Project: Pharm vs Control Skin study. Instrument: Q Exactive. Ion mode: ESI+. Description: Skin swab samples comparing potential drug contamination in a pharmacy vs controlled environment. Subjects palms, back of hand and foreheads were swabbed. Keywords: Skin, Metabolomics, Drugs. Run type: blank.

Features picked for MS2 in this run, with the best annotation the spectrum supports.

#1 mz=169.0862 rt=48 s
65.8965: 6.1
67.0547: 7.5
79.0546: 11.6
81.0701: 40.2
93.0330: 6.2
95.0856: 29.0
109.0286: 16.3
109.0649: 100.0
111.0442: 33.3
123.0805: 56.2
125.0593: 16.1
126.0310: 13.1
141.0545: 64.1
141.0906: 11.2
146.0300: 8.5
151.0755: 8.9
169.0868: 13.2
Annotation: Likely formula C9H12O3 ([M+H]+, ion C9H13O3+). Confidence 0.79.
Peaks: 67.0547 C5H7+; 79.0546 C6H7+ (loss of C3H6O3); 81.0701 C6H9+ (loss of C3H4O3); 93.0330 C6H5O+ (loss of C3H8O2); 95.0856 C7H11+ (loss of C2H2O3); 109.0286 C6H5O2+ (loss of C3H8O); 109.0649 C7H9O+ (loss of C2H4O2); 111.0442 C6H7O2+ (loss of C3H6O); 125.0593 C7H9O2+ (loss of C2H4O); 126.0310 C6H6O3+•; 141.0545 C7H9O3+ (loss of C2H4); 141.0906 C8H13O2+ (loss of CO); 151.0755 C9H11O2+ (loss of H2O); 169.0868 precursor
Ranked candidates for C9H12O3 [M+H]+: 3-methyl-2-(3-oxobutyl)-2H-furan-5-one, CC(=O)CCC1OC(=O)C=C1C (0.24); CC(=O)CCC1=C(C)COC1=O (in silico) (0.08); 3,5-dimethyl-5-(2-oxopropyl)furan-2-one, CC(=O)CC1(C)C=C(C)C(=O)O1 (0.05); 2-(3-oxobutyl)cyclopentane-1,3-dione, CC(=O)CCC1C(=O)CCC1=O (0.03); other (0.60)

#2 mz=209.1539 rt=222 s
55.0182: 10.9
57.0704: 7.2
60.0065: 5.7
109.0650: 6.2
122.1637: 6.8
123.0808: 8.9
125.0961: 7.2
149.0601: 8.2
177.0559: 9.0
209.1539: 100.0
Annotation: Ion formula C13H21O2+; adduct and structure open. Confidence 0.93.
Peaks: 55.0182 C3H3O+; 57.0704 C4H9+; 109.0650 C7H9O+; 125.0961 C8H13O+ (loss of C5H8O); 209.1539 precursor

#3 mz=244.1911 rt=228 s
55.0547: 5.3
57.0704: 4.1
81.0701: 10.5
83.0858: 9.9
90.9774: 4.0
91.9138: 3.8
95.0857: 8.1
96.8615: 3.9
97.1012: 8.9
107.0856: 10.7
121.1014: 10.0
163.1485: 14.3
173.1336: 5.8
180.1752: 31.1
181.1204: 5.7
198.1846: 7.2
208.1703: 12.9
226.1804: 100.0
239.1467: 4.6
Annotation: Likely formula C13H25NO3 ([M+H]+, ion C13H26NO3+). Likely class: Fatty Acyls. Confidence 0.96.
Peaks: 55.0547 C4H7+; 57.0704 C4H9+; 81.0701 C6H9+; 83.0858 C6H11+; 95.0857 C7H11+; 97.1012 C7H13+; 107.0856 C8H11+; 121.1014 C9H13+; 163.1485 C12H19+ (loss of CH7NO3); 173.1336 C13H17+ (loss of H9NO3); 180.1752 C12H22N+ (loss of CH2O2 + H2O); 198.1846 C12H24NO+ (loss of CH2O2); 208.1703 C13H22NO+ (loss of 2 H2O); 226.1804 C13H24NO2+ (loss of H2O)
Ranked candidates for C13H25NO3 [M+H]+: 13-amino-13-oxotridecanoic acid, NC(=O)CCCCCCCCCCCC(=O)O (in silico) (0.21); other (0.79)

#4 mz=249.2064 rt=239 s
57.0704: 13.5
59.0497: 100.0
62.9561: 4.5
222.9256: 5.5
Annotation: Likely formula C13H28O4 ([M+H]+, ion C13H29O4+). Confidence 0.93.
Peaks: 57.0704 C4H9+; 59.0497 C3H7O+

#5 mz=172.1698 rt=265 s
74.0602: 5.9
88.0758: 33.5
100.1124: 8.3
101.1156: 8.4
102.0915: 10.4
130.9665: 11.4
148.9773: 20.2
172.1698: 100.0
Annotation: Likely formula C10H21NO ([M+H]+, ion C10H22NO+). Confidence 0.94.
Peaks: 74.0602 C3H8NO+ (loss of C7H14); 88.0758 C4H10NO+ (loss of C6H12); 100.1124 C6H14N+ (loss of C4H8O); 102.0915 C5H12NO+ (loss of C5H10); 172.1698 precursor
Ranked candidates for C10H21NO [M+H]+: Decanamide, CCCCCCCCCC(N)=O (0.12); N,N-Dimethyloctanamide, CCCCCCCC(=O)N(C)C (0.07); other (0.81)

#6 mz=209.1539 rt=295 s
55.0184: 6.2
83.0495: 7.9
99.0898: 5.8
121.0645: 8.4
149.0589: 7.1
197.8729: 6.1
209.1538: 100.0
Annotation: Ion formula C13H21O2+; adduct and structure open. Confidence 0.95.
Peaks: 55.0184 C3H3O+; 83.0495 C5H7O+; 121.0645 C8H9O+ (loss of C5H12O); 209.1538 precursor
Ranked candidates for C13H20O2 [M+H]+: 6-(4-methoxyphenyl)hexan-1-ol, COc1ccc(CCCCCCO)cc1 (0.14); 5-(4-methoxyphenyl)-3-methylpentan-2-ol, COc1ccc(CCC(C)C(C)O)cc1 (0.03); other (0.83)

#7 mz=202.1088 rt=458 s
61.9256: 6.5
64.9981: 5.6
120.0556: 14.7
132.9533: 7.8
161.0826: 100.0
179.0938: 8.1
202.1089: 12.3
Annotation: Ion formula C10H12N5+; adduct and structure open. Confidence 1.00.
Peaks: 120.0556 C6H6N3+ (loss of C4H6N2); 161.0826 C8H9N4+ (loss of C2H3N); 202.1089 precursor

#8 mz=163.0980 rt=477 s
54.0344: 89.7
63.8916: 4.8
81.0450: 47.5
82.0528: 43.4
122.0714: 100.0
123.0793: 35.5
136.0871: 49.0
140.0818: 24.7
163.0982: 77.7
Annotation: Ion formula C8H11N4+; adduct and structure open. Confidence 1.00.
Peaks: 54.0344 C3H4N+; 81.0450 C4H5N2+ (loss of C4H6N2); 122.0714 C6H8N3+ (loss of C2H3N); 136.0871 C7H10N3+ (loss of HCN); 163.0982 precursor
